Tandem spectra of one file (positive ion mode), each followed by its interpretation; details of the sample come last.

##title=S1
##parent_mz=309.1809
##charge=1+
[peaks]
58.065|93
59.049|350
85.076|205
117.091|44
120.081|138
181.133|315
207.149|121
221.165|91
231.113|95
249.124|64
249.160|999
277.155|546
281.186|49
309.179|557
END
Ion C16H25N2O4+, likely [M+H]+ of C16H24N2O4; structure open. (p = 0.73). Observed at 2.9 min.
Peak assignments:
  58.065: C3H8N+
  59.049: C3H7O+
  85.076: C4H9N2+
  117.091: C6H13O2+
  120.081: C8H10N+
  181.133: C10H17N2O+
  207.149: C12H19N2O+
  221.165: C13H21N2O+ (loss of C3H4O3)
  231.113: C13H15N2O2+ (loss of C3H10O2)
  249.124: C13H17N2O3+ (loss of C3H8O)
  249.160: C14H21N2O2+ (loss of C2H4O2)
  277.155: C15H21N2O3+ (loss of CH4O)
  281.186: C15H25N2O3+ (loss of CO)
  309.179: precursor

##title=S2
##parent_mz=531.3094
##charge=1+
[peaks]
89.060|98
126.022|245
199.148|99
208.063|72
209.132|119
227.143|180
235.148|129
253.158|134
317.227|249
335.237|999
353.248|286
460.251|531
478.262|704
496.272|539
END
Ion C26H47N2O7S+, likely [M+NH4]+ of C26H43NO7S; structure open. (p = 0.96). Observed at 2.9 min.
Peak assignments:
  126.022: C2H8NO3S+
  199.148: C15H19+
  208.063: C7H14NO4S+
  227.143: C16H19O+
  460.251: C26H38NO4S+ (loss of H9NO3)
  478.262: C26H40NO5S+ (loss of 2 H2O + NH3)
  496.272: C26H42NO6S+ (loss of H2O + NH3)
Possible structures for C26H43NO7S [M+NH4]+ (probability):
  7-oxo-taurodeoxycholate, CC(CCC(=O)NCCS(=O)(=O)O)C1CCC2C3C(=O)CC4CC(O)CCC4(C)C3CC(O)C12C (0.44)
  none of these (0.56)

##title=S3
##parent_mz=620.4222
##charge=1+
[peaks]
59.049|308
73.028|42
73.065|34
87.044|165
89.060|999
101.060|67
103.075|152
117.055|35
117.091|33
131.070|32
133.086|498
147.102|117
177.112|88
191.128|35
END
Ion C28H62NO13+, likely [M+NH4]+ of C28H58O13; structure open. (p = 0.96). Observed at 2.9 min.
Peak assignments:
  59.049: C3H7O+
  73.028: C3H5O2+
  87.044: C4H7O2+
  89.060: C4H9O2+
  101.060: C5H9O2+
  103.075: C5H11O2+
  133.086: C6H13O3+
  147.102: C7H15O3+
  177.112: C8H17O4+

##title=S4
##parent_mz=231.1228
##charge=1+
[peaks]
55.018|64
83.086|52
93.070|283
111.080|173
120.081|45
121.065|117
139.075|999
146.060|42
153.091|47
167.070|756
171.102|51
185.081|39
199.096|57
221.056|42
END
Ion C11H19O5+, likely [M+H]+ of C11H18O5; structure open. (p = 0.99). Observed at 3.0 min.
Peak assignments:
  55.018: C3H3O+
  83.086: C6H11+
  93.070: C7H9+
  111.080: C7H11O+
  121.065: C8H9O+
  139.075: C8H11O2+ (loss of C3H8O3)
  153.091: C9H13O2+ (loss of C2H6O3)
  167.070: C9H11O3+ (loss of C2H8O2)
  171.102: C9H15O3+ (loss of C2H4O2)
  199.096: C10H15O4+ (loss of CH4O)
Possible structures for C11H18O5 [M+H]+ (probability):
  dimethyl 4-oxononanedioate, COC(=O)CCCCC(=O)CCC(=O)OC (0.33)
  dimethyl (2R,5R)-2,5-dimethyl-4-oxoheptanedioate, COC(=O)CC(C)C(=O)CC(C)C(=O)OC (0.05)
  none of these (0.62)

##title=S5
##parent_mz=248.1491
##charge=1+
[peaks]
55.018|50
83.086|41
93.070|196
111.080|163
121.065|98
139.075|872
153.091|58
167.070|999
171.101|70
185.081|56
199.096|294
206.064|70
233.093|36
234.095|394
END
Ion C11H22NO5+, likely [M+NH4]+ of C11H18O5; structure open. (p = 0.99). Observed at 3.0 min.
Peak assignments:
  55.018: C3H3O+
  83.086: C6H11+
  93.070: C7H9+
  111.080: C7H11O+
  121.065: C8H9O+
  139.075: C8H11O2+
  153.091: C9H13O2+ (loss of C2H9NO3)
  167.070: C9H11O3+ (loss of C2H11NO2)
  171.101: C9H15O3+ (loss of C2H7NO2)
  185.081: C9H13O4+ (loss of C2H9NO)
  199.096: C10H15O4+ (loss of CH7NO)

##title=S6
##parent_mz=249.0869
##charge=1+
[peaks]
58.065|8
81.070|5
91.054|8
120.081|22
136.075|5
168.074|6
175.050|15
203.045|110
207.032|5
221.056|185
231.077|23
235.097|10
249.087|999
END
Ion C12H13N2O4+, likely [M+H]+ of C12H12N2O4; structure open. (p = 0.97). Observed at 3.0 min.
Peak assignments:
  58.065: C3H8N+
  91.054: C7H7+
  120.081: C8H10N+
  175.050: C9H7N2O2+ (loss of C3H6O2)
  203.045: C10H7N2O3+ (loss of C2H6O)
  221.056: C10H9N2O4+ (loss of C2H4)
  231.077: C12H11N2O3+ (loss of H2O)
  249.087: precursor
Possible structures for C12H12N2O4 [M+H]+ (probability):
  Hydroxynalidixic acid, CCn1cc(C(=O)O)c(=O)c2ccc(CO)nc21 (0.10)
  CCn1cc(C(=O)O)c(=O)c2cc(O)c(C)nc21 (0.04)
  none of these (0.86)

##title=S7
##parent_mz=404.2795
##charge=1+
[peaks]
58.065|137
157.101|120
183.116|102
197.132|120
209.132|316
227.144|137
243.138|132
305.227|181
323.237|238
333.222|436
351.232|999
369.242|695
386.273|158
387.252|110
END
The ion is C24H38NO4+. (p = 1.00). Observed at 3.0 min.
Peak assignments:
  58.065: C3H8N+
  157.101: C12H13+
  183.116: C14H15+
  197.132: C15H17+
  209.132: C16H17+
  227.144: C16H19O+
  243.138: C16H19O2+
  305.227: C23H29+ (loss of CH9NO4)
  323.237: C23H31O+ (loss of CH7NO3)
  333.222: C24H29O+ (loss of H9NO3)
  351.232: C24H31O2+ (loss of 2 H2O + NH3)
  369.242: C24H33O3+ (loss of H2O + NH3)
  387.252: C24H35O4+ (loss of NH3)

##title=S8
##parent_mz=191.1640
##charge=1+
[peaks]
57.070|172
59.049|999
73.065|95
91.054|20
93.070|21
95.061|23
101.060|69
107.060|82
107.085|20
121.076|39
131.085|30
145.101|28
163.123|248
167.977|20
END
Ion C10H23O3+, likely [M+H]+ of C10H22O3; structure open. (p = 0.92). Observed at 3.0 min.
Peak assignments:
  57.070: C4H9+
  59.049: C3H7O+
  73.065: C4H9O+
  101.060: C5H9O2+ (loss of C5H14O)
Possible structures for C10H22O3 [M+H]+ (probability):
  1-(1-butoxypropan-2-yloxy)propan-2-ol, CCCCOCC(C)OCC(C)O (0.24)
  2-(2-butoxypropoxy)propan-1-ol, CCCCOC(C)COC(C)CO (0.05)
  3-(3-butoxypropoxy)propan-1-ol, CCCCOCCCOCCCO (in silico) (0.03)
  none of these (0.68)

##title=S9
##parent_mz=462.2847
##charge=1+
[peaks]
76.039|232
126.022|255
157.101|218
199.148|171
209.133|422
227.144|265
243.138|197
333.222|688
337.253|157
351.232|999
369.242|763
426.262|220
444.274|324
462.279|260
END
C26H40NO6+ fits the precursor and fragments; [M+H]+ of C26H39NO6. Structure not assigned. Observed at 3.0 min.
Peak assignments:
  76.039: C2H6NO2+
  157.101: C12H13+
  199.148: C15H19+
  209.133: C16H17+
  227.144: C16H19O+
  243.138: C16H19O2+
  333.222: C24H29O+
  337.253: C24H33O+
  351.232: C24H31O2+
  369.242: C24H33O3+ (loss of C2H7NO3)
  426.262: C26H36NO4+ (loss of 2 H2O)
  444.274: C26H38NO5+ (loss of H2O)

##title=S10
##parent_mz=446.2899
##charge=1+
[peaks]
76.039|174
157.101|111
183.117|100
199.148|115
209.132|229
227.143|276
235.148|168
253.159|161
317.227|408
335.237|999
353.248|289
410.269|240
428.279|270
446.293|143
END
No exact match. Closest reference: glycocholic acid, CC(CCC(=O)NCC(=O)O)C1CCC2C3C(O)CC4CC(O)CCC4(C)C3CC(O)C12C ([M+H-H2O]+ 448.3057), shifted by -2.0157 (-H2). That gives C26H40NO5+. The formula is firmer than the structure. Observed at 3.0 min.
Peak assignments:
  76.039: C2H6NO2+
  157.101: C12H13+
  183.117: C14H15+
  199.148: C15H19+
  209.132: C16H17+
  227.143: C16H19O+
  235.148: C18H19+
  317.227: C24H29+
  335.237: C24H31O+
  353.248: C24H33O2+ (loss of C2H7NO3)
  410.269: C26H36NO3+ (loss of 2 H2O)
  428.279: C26H38NO4+ (loss of H2O)
  446.293: precursor

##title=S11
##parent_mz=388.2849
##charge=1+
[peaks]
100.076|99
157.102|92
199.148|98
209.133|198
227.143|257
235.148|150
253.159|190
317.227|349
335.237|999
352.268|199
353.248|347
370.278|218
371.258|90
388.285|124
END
The ion is C24H38NO3+. (p = 1.00). Observed at 3.1 min.
Peak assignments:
  100.076: C5H10NO+
  157.102: C12H13+
  199.148: C15H19+
  209.133: C16H17+
  227.143: C16H19O+
  317.227: C24H29+ (loss of H9NO3)
  335.237: C24H31O+ (loss of 2 H2O + NH3)
  353.248: C24H33O2+ (loss of H2O + NH3)
  371.258: C24H35O3+ (loss of NH3)
  388.285: precursor

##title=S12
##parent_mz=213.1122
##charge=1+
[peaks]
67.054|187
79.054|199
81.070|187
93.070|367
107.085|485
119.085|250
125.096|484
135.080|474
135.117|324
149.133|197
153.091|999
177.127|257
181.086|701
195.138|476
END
The ion is C11H17O4+. May be an in-source fragment. (p = 1.00). Observed at 3.1 min.
Peak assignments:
  67.054: C5H7+
  79.054: C6H7+
  81.070: C6H9+
  93.070: C7H9+
  107.085: C8H11+
  119.085: C9H11+ (loss of C2H6O4)
  125.096: C8H13O+ (loss of C3H4O3)
  135.080: C9H11O+ (loss of C2H6O3)
  135.117: C10H15+ (loss of CH2O4)
  153.091: C9H13O2+ (loss of C2H4O2)
  181.086: C10H13O3+ (loss of CH4O)

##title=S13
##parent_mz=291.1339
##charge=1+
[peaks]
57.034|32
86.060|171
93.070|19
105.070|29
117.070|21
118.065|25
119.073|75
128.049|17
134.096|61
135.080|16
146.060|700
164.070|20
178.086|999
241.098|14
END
Ion C15H19N2O4+, likely [M+H]+ of C15H18N2O4; structure open. (p = 0.93). Observed at 3.1 min.
Peak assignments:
  86.060: C4H8NO+
  134.096: C9H12N+
  146.060: C9H8NO+
  178.086: C10H12NO2+

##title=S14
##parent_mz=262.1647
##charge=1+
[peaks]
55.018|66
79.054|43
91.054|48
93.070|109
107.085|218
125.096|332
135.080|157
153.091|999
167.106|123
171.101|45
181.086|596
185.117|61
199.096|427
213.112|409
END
Ion C12H24NO5+, likely [M+NH4]+ of C12H20O5; structure open. (p = 0.99). Observed at 3.1 min.
Peak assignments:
  55.018: C3H3O+
  79.054: C6H7+
  91.054: C7H7+
  93.070: C7H9+
  107.085: C8H11+
  125.096: C8H13O+
  135.080: C9H11O+
  153.091: C9H13O2+
  167.106: C10H15O2+ (loss of C2H9NO3)
  171.101: C9H15O3+ (loss of C3H9NO2)
  181.086: C10H13O3+ (loss of C2H11NO2)
  185.117: C10H17O3+ (loss of C2H7NO2)
  199.096: C10H15O4+ (loss of C2H9NO)
  213.112: C11H17O4+ (loss of CH7NO)
Possible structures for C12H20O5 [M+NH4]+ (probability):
  dimethyl 4-oxodecanedioate, COC(=O)CCCCCC(=O)CCC(=O)OC (0.42)
  dimethyl 5-oxodecanedioate, COC(=O)CCCCC(=O)CCCC(=O)OC (0.04)
  none of these (0.54)

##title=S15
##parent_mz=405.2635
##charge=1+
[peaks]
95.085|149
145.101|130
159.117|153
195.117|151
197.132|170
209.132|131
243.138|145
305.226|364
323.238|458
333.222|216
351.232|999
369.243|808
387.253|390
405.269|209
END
Ion C24H37O5+, likely [M+H]+ of C24H36O5; structure open. Class: Steroids and steroid derivatives. (p = 0.84). Observed at 3.1 min.
Peak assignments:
  95.085: C7H11+
  145.101: C11H13+
  159.117: C12H15+
  195.117: C15H15+
  197.132: C15H17+
  209.132: C16H17+
  243.138: C16H19O2+
  305.226: C23H29+
  323.238: C23H31O+ (loss of CH6O4)
  333.222: C24H29O+ (loss of H8O4)
  351.232: C24H31O2+ (loss of 3 H2O)
  369.243: C24H33O3+ (loss of 2 H2O)
  387.253: C24H35O4+ (loss of H2O)
Possible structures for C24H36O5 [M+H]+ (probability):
  12alpha-hydroxy-3,7-diketocholanic acid, CC(CCC(=O)O)C1CCC2C3C(=O)CC4CC(=O)CCC4(C)C3CC(O)C12C (0.15)
  3alpha,12alpha-Dihydroxy-6-oxo-5beta-chol-7-en-24-oic Acid, CC(CCC(=O)O)C1CCC2C3=CC(=O)C4CC(O)CCC4(C)C3CC(O)C21C (0.09)
  6,7-diketolithocholic acid, CC(CCC(=O)O)C1CCC2C3C(=O)C(=O)C4CC(O)CCC4(C)C3CCC12C (0.04)
  3alpha-Hydroxy-1,7-dioxo-5beta-cholan-24-oic Acid, CC(CCC(=O)O)C1CCC2C3C(=O)CC4CC(O)CC(=O)C4(C)C3CCC12C (0.04)
  2beta,3beta-Dihydroxy-6-oxo-5alpha-chol-7-en-24-oic acid, CC(CCC(=O)O)C1CCC2C3=CC(=O)C4CC(O)C(O)CC4(C)C3CCC21C (0.03)
  none of these (0.65)

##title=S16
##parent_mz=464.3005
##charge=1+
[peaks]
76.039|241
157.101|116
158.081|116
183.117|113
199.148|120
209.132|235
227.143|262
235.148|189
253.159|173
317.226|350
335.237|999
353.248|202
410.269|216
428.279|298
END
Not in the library, but it fragments like glycocholic acid (CC(CCC(=O)NCC(=O)O)C1CCC2C3C(O)CC4CC(O)CCC4(C)C3CC(O)C12C) offset by -2.0157 = -H2. Formula C26H41NO6, [M+H]+. Reads as two fewer hydrogens (one more ring or double bond). The scaffold is a hypothesis. Observed at 3.1 min.
Peak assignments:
  76.039: C2H6NO2+
  157.101: C12H13+
  158.081: C7H12NO3+
  183.117: C14H15+
  199.148: C15H19+
  209.132: C16H17+
  227.143: C16H19O+
  235.148: C18H19+
  253.159: C18H21O+
  317.226: C24H29+
  335.237: C24H31O+
  353.248: C24H33O2+
  410.269: C26H36NO3+ (loss of 3 H2O)
  428.279: C26H38NO4+ (loss of 2 H2O)

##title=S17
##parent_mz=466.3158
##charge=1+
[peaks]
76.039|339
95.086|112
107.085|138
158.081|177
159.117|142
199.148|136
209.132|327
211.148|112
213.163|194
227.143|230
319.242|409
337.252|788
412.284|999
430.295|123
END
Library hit: glycocholic acid; C26H43NO6; [M+H]+; CC(CCC(=O)NCC(=O)O)C1CCC2C3C(O)CC4CC(O)CCC4(C)C3CC(O)C12C. Observed at 3.1 min.
Peak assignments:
  76.039: C2H6NO2+
  95.086: C7H11+
  107.085: C8H11+
  158.081: C7H12NO3+
  159.117: C12H15+
  199.148: C15H19+
  209.132: C16H17+
  211.148: C16H19+
  213.163: C16H21+
  227.143: C16H19O+
  319.242: C24H31+
  337.252: C24H33O+
  412.284: C26H38NO3+ (loss of 3 H2O)
  430.295: C26H40NO4+ (loss of 2 H2O)

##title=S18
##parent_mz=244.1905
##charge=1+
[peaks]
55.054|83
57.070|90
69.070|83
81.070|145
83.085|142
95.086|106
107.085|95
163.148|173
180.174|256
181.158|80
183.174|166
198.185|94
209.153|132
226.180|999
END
The ion is C13H26NO3+. Class: Fatty Acyls. (p = 1.00). Observed at 3.1 min.
Peak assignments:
  55.054: C4H7+
  57.070: C4H9+
  69.070: C5H9+
  81.070: C6H9+
  83.085: C6H11+
  95.086: C7H11+
  107.085: C8H11+
  163.148: C12H19+ (loss of CH7NO3)
  180.174: C12H22N+ (loss of CH2O2 + H2O)
  181.158: C12H21O+ (loss of CH5NO2)
  183.174: C12H23O+ (loss of CH3NO2)
  198.185: C12H24NO+ (loss of CH2O2)
  209.153: C13H21O2+ (loss of H2O + NH3)
  226.180: C13H24NO2+ (loss of H2O)

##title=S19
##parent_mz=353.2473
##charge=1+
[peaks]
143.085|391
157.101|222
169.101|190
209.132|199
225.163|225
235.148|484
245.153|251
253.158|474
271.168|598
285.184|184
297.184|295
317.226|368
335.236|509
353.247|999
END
The ion is C24H33O2+. Class: Steroids and steroid derivatives. (p = 0.99). Observed at 3.1 min.
Peak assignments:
  143.085: C11H11+
  157.101: C12H13+
  169.101: C13H13+
  209.132: C16H17+
  225.163: C17H21+
  235.148: C18H19+
  245.153: C16H21O2+
  253.158: C18H21O+
  271.168: C18H23O2+ (loss of C6H10)
  285.184: C19H25O2+ (loss of C5H8)
  297.184: C20H25O2+ (loss of C4H8)
  317.226: C24H29+ (loss of 2 H2O)
  335.236: C24H31O+ (loss of H2O)
  353.247: precursor

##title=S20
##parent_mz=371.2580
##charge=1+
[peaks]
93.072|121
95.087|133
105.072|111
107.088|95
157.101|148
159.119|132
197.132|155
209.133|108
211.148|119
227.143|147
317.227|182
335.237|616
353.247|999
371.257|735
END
The ion is C24H35O3+. Class: Steroids and steroid derivatives. (p = 1.00). Observed at 3.2 min.
Peak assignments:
  157.101: C12H13+
  197.132: C15H17+
  209.133: C16H17+
  211.148: C16H19+
  227.143: C16H19O+
  317.227: C24H29+ (loss of 3 H2O)
  335.237: C24H31O+ (loss of 2 H2O)
  353.247: C24H33O2+ (loss of H2O)
  371.257: precursor

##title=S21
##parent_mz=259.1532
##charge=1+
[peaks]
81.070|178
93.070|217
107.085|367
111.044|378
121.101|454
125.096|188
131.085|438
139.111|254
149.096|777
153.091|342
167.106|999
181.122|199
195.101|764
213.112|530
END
Ion C13H23O5+, likely [M+H]+ of C13H22O5; structure open. (p = 0.96). Observed at 3.2 min.
Peak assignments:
  81.070: C6H9+
  93.070: C7H9+
  107.085: C8H11+
  111.044: C6H7O2+
  121.101: C9H13+
  125.096: C8H13O+
  131.085: C10H11+
  139.111: C9H15O+
  149.096: C10H13O+
  153.091: C9H13O2+
  167.106: C10H15O2+ (loss of C3H8O3)
  181.122: C11H17O2+ (loss of C2H6O3)
  195.101: C11H15O3+ (loss of C2H8O2)
  213.112: C11H17O4+ (loss of C2H6O)
Possible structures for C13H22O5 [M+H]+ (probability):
  dimethyl 4-oxoundecanedioate, COC(=O)CCCCCCC(=O)CCC(=O)OC (0.14)
  none of these (0.86)

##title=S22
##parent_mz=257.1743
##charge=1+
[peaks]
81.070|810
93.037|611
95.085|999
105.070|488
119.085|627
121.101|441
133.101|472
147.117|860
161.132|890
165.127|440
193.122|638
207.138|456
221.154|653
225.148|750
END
The ion is C14H25O4+. (p = 0.99). Observed at 3.2 min.
Peak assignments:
  81.070: C6H9+
  95.085: C7H11+
  105.070: C8H9+
  119.085: C9H11+
  121.101: C9H13+
  133.101: C10H13+
  147.117: C11H15+
  161.132: C12H17+ (loss of C2H8O4)
  165.127: C11H17O+ (loss of C3H8O3)
  193.122: C12H17O2+ (loss of C2H8O2)
  207.138: C13H19O2+ (loss of CH6O2)
  221.154: C14H21O2+ (loss of 2 H2O)
  225.148: C13H21O3+ (loss of CH4O)

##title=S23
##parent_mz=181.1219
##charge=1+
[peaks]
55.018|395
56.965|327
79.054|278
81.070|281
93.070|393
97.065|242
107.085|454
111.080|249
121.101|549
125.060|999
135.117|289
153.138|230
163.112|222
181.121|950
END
The ion is C11H17O2+. (p = 0.99) Co-elutes with S21, which gives this ion as a fragment: possibly formed in the source. Observed at 3.2 min.
Peak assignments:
  55.018: C3H3O+
  79.054: C6H7+
  81.070: C6H9+
  93.070: C7H9+ (loss of C4H8O2)
  97.065: C6H9O+ (loss of C5H8O)
  107.085: C8H11+ (loss of C3H6O2)
  111.080: C7H11O+ (loss of C4H6O)
  121.101: C9H13+ (loss of C2H4O2)
  125.060: C7H9O2+ (loss of C4H8)
  135.117: C10H15+ (loss of CH2O2)
  163.112: C11H15O+ (loss of H2O)
  181.121: precursor

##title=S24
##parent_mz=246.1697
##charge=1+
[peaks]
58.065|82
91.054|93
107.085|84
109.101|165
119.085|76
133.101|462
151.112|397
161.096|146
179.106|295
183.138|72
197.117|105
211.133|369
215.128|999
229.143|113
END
The ion is C12H24NO4+. (p = 1.00). Observed at 3.2 min.
Peak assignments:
  91.054: C7H7+
  107.085: C8H11+
  109.101: C8H13+
  119.085: C9H11+
  133.101: C10H13+
  151.112: C10H15O+ (loss of C2H9NO3)
  161.096: C11H13O+ (loss of CH11NO3)
  179.106: C11H15O2+ (loss of CH9NO2)
  183.138: C11H19O2+ (loss of CH5NO2)
  197.117: C11H17O3+ (loss of CH7NO)
  211.133: C12H19O3+ (loss of H2O + NH3)
  215.128: C11H19O4+ (loss of CH5N)
  229.143: C12H21O4+ (loss of NH3)

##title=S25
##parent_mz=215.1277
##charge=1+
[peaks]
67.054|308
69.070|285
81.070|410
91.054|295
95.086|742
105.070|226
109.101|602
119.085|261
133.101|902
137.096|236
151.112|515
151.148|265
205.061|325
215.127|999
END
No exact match. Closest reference: Nephrosteranic acid, CCCCCCCCCCCC1OC(=O)C(C)C1C(=O)O ([M+H]+ 299.2217), shifted by -84.0939 (-C6H12). So [M+H]+ of C11H18O4. The link is tentative. May be an in-source fragment of S24. Observed at 3.3 min.
Peak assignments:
  67.054: C5H7+
  69.070: C5H9+
  81.070: C6H9+
  91.054: C7H7+
  95.086: C7H11+
  105.070: C8H9+
  109.101: C8H13+
  119.085: C9H11+ (loss of C2H8O4)
  133.101: C10H13+ (loss of CH6O4)
  137.096: C9H13O+ (loss of C2H6O3)
  151.112: C10H15O+ (loss of CH2O2 + H2O)
  215.127: precursor

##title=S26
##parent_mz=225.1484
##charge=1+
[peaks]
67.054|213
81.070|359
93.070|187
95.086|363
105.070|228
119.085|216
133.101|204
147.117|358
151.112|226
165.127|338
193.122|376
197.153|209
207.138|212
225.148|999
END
The ion is C13H21O3+. (p = 1.00). Observed at 3.3 min.
Peak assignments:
  67.054: C5H7+
  81.070: C6H9+
  93.070: C7H9+
  95.086: C7H11+
  105.070: C8H9+
  119.085: C9H11+
  133.101: C10H13+ (loss of C3H8O3)
  147.117: C11H15+ (loss of C2H6O3)
  151.112: C10H15O+ (loss of C3H6O2)
  165.127: C11H17O+ (loss of C2H4O2)
  193.122: C12H17O2+ (loss of CH4O)
  197.153: C12H21O2+ (loss of CO)
  207.138: C13H19O2+ (loss of H2O)
  225.148: precursor

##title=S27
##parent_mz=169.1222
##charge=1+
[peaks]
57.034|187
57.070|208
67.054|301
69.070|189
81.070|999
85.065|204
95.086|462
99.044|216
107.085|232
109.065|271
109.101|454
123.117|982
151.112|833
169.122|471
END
Precursor ion composition C10H17O2+; no structure assigned. Observed at 3.3 min.
Peak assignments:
  57.034: C3H5O+
  57.070: C4H9+
  67.054: C5H7+
  69.070: C5H9+
  81.070: C6H9+ (loss of C4H8O2)
  85.065: C5H9O+ (loss of C5H8O)
  95.086: C7H11+ (loss of C3H6O2)
  99.044: C5H7O2+ (loss of C5H10)
  107.085: C8H11+ (loss of C2H6O2)
  109.065: C7H9O+ (loss of C3H8O)
  109.101: C8H13+ (loss of C2H4O2)
  123.117: C9H15+ (loss of CH2O2)
  151.112: C10H15O+ (loss of H2O)
  169.122: precursor

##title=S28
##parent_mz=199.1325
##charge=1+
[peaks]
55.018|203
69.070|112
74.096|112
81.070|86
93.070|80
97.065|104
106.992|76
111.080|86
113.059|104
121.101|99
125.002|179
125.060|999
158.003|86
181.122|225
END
The ion is C11H19O3+. (p = 0.99). Observed at 3.3 min.
Peak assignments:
  55.018: C3H3O+
  69.070: C5H9+
  81.070: C6H9+
  93.070: C7H9+
  97.065: C6H9O+
  111.080: C7H11O+ (loss of C4H8O2)
  113.059: C6H9O2+ (loss of C5H10O)
  121.101: C9H13+ (loss of C2H6O3)
  125.060: C7H9O2+ (loss of C4H10O)
  181.122: C11H17O2+ (loss of H2O)

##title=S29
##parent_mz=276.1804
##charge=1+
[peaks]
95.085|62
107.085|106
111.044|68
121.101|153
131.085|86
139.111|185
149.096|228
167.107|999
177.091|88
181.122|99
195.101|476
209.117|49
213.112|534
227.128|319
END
Ion C13H26NO5+, likely [M+NH4]+ of C13H22O5; structure open. (p = 0.99). Observed at 3.3 min.
Peak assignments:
  95.085: C7H11+
  107.085: C8H11+
  111.044: C6H7O2+
  121.101: C9H13+
  131.085: C10H11+
  139.111: C9H15O+
  149.096: C10H13O+
  167.107: C10H15O2+
  177.091: C11H13O2+ (loss of C2H13NO3)
  181.122: C11H17O2+ (loss of C2H9NO3)
  195.101: C11H15O3+ (loss of C2H11NO2)
  209.117: C12H17O3+ (loss of CH9NO2)
  213.112: C11H17O4+ (loss of C2H9NO)
  227.128: C12H19O4+ (loss of CH7NO)
Possible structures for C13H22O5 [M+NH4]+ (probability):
  dimethyl 4-oxoundecanedioate, COC(=O)CCCCCCC(=O)CCC(=O)OC (0.43)
  dimethyl 6-oxoundecanedioate, COC(=O)CCCCC(=O)CCCCC(=O)OC (0.09)
  dimethyl 5-oxoundecanedioate, COC(=O)CCCCCC(=O)CCCC(=O)OC (0.06)
  dimethyl 2-(4-oxobutyl)heptanedioate, COC(=O)CCCCC(CCCC=O)C(=O)OC (0.06)
  none of these (0.36)

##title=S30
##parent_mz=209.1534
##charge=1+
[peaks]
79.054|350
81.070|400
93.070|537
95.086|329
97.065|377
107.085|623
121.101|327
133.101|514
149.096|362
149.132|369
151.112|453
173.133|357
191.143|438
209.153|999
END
The ion is C13H21O2+. (p = 1.00). Observed at 3.3 min.
Peak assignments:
  79.054: C6H7+
  81.070: C6H9+
  93.070: C7H9+
  95.086: C7H11+
  97.065: C6H9O+
  107.085: C8H11+
  121.101: C9H13+ (loss of C4H8O2)
  133.101: C10H13+ (loss of C3H8O2)
  149.096: C10H13O+ (loss of C3H8O)
  149.132: C11H17+ (loss of C2H4O2)
  151.112: C10H15O+ (loss of C3H6O)
  173.133: C13H17+ (loss of 2 H2O)
  191.143: C13H19O+ (loss of H2O)
  209.153: precursor

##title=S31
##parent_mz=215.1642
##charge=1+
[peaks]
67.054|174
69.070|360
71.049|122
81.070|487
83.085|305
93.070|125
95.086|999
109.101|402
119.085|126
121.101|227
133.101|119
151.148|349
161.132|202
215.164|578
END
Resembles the [M+H-H2O]+ spectrum of Dodecanedioic acid (O=C(O)CCCCCCCCCCC(=O)O, m/z 213.1485); the precursor differs by +H2. That gives C12H23O3+. Reads as two more hydrogens (a reduced form). The scaffold is a hypothesis. Observed at 3.3 min.
Peak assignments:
  67.054: C5H7+
  69.070: C5H9+
  71.049: C4H7O+
  81.070: C6H9+
  83.085: C6H11+
  93.070: C7H9+
  95.086: C7H11+
  109.101: C8H13+
  119.085: C9H11+ (loss of C3H12O3)
  121.101: C9H13+ (loss of C3H10O3)
  133.101: C10H13+ (loss of C2H10O3)
  151.148: C11H19+ (loss of CH2O2 + H2O)
  161.132: C12H17+ (loss of 3 H2O)
  215.164: precursor

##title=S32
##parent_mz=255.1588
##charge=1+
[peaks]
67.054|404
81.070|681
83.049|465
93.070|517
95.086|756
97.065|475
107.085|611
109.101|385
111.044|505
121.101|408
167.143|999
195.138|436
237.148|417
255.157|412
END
The ion is C14H23O4+. (p = 0.99). Observed at 3.3 min.
Peak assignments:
  67.054: C5H7+
  81.070: C6H9+
  83.049: C5H7O+
  93.070: C7H9+
  95.086: C7H11+
  97.065: C6H9O+
  107.085: C8H11+
  109.101: C8H13+
  111.044: C6H7O2+
  121.101: C9H13+
  167.143: C11H19O+ (loss of C3H4O3)
  195.138: C12H19O2+ (loss of C2H4O2)
  237.148: C14H21O3+ (loss of H2O)
  255.157: precursor

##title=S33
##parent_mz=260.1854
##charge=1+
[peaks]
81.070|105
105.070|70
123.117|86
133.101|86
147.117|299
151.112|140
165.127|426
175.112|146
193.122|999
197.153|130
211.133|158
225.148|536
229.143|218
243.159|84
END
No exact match. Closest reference: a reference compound, NC(CCCCCC(=O)O)CCCCC(=O)O ([M+H]+ 246.1700), shifted by +14.0157 (+CH2). Formula C13H25NO4, [M+H]+. The formula is firmer than the structure. Observed at 3.3 min.
Peak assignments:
  81.070: C6H9+
  105.070: C8H9+
  123.117: C9H15+
  133.101: C10H13+
  147.117: C11H15+
  151.112: C10H15O+
  165.127: C11H17O+ (loss of C2H9NO3)
  175.112: C12H15O+ (loss of CH11NO3)
  193.122: C12H17O2+ (loss of CH9NO2)
  211.133: C12H19O3+ (loss of CH7NO)
  225.148: C13H21O3+ (loss of H2O + NH3)
  229.143: C12H21O4+ (loss of CH5N)
  243.159: C13H23O4+ (loss of NH3)

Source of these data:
Source given for the study: community of bacterial strains
Mass spectrometer: Q Exactive Plus
Preparation in this study: Strains grown in marine broth 14 days at 25 C, ethyl acetate extraction, C18 SPE cleanup, Hypersil GOLD C18 column, Q Exactive Plus, positive mode data-dependent MS/MS.
Study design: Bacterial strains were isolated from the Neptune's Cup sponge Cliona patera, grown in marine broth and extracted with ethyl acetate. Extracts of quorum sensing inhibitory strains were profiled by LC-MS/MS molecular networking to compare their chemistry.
This injection: medium: marine broth; extract: ethyl acetate; material: bacterial culture ethyl acetate extract; method: Q Exactive Plus, C18, positive mode; setting: sponge outer cup
Study: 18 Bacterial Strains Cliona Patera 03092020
Tags: bacteria, marine, cliona patera
MassIVE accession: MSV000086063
